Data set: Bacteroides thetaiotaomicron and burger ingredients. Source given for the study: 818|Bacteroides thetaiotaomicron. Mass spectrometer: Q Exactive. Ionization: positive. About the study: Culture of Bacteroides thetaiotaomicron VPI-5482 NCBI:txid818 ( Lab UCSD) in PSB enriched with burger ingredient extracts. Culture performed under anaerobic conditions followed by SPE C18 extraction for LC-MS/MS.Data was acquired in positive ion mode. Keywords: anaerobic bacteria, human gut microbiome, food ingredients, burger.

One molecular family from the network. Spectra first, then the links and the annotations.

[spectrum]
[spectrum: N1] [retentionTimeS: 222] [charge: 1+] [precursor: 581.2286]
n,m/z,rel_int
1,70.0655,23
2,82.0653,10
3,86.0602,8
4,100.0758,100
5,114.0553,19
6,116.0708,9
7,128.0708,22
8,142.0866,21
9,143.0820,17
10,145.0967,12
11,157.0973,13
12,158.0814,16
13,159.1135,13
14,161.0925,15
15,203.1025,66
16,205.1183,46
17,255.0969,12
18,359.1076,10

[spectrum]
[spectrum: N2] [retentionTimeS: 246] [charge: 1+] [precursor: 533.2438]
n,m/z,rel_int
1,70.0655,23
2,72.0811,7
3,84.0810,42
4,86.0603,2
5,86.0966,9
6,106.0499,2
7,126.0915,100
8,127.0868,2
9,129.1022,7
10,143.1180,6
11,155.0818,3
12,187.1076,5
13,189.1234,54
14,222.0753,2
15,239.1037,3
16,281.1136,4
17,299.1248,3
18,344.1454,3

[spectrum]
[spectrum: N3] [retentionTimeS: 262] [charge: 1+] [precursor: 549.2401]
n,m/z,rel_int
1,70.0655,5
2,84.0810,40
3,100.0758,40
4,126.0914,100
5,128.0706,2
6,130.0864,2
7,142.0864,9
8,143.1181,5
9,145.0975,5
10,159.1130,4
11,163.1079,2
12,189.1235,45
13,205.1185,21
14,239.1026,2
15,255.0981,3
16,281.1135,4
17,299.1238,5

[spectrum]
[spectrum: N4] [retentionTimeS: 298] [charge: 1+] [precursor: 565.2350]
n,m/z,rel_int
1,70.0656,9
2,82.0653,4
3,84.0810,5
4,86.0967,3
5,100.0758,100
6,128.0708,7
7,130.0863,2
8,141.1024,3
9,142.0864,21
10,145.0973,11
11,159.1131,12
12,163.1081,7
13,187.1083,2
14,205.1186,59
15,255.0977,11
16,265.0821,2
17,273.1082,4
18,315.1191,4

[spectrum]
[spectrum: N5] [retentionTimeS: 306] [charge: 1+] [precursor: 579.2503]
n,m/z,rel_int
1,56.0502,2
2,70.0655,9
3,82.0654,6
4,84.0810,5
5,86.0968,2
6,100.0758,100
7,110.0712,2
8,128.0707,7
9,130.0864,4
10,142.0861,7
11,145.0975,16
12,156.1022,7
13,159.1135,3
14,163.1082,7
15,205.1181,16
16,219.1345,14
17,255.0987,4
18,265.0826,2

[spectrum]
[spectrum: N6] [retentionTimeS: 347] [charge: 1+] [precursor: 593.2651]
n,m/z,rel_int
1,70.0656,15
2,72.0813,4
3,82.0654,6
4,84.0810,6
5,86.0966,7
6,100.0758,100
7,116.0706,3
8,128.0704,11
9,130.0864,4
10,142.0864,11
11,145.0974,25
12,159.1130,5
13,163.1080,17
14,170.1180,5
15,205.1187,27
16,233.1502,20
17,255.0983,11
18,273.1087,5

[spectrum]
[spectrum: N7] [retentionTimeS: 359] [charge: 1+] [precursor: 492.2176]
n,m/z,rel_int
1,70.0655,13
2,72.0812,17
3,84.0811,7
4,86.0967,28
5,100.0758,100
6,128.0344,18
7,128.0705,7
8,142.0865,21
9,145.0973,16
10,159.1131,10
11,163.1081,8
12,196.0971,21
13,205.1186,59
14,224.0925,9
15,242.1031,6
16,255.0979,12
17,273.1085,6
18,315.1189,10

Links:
N5 - N4: 14.0153 (+CH2)
N6 - N4: 28.0301 (+C2H4)
N4 - N7: 73.0174 (+C2H3NO2)
N1 - N4: 15.9936 (+O)
N4 - N3: 15.9950 (+O)
N3 - N2: 15.9963 (+O)

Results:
N4: Fragments: 205.1186 C8H17N2O4+, 142.0864 C7H12NO2+, 100.0758 C5H10NO+. Putatively Aerobactin (C22H36N4O13, [M+H]+): C(=O)(O)C(CCCCN(O)C(C)=O)NC(=O)CC(O)(CC(=O)NC(CCCCN(O)C(C)=O)C(=O)O)C(=O)O. (Organic acids and derivatives / Carboxylic acids and derivatives)
N5: Composition C23H39N4O13+; not identified further. Class: Carboxylic acids and derivatives.
N6: Composition C24H41N4O13+; not identified further. Class: Carboxylic acids and derivatives.
N7: Ion C20H34N3O11+, likely [M+H]+ of C20H33N3O11; structure open. Class: Carboxylic acids and derivatives.
N1: Propagated from N4 (+O): C22H36N4O14 as [M+H]+. Likely change: an extra oxygen (hydroxylated or oxidized form).
N3: Ion C22H37N4O12+, likely [M+H]+ of C22H36N4O12; structure open. Class: Carboxylic acids and derivatives.
N2: Composition C22H37N4O11+; not identified further. Class: Carboxylic acids and derivatives.
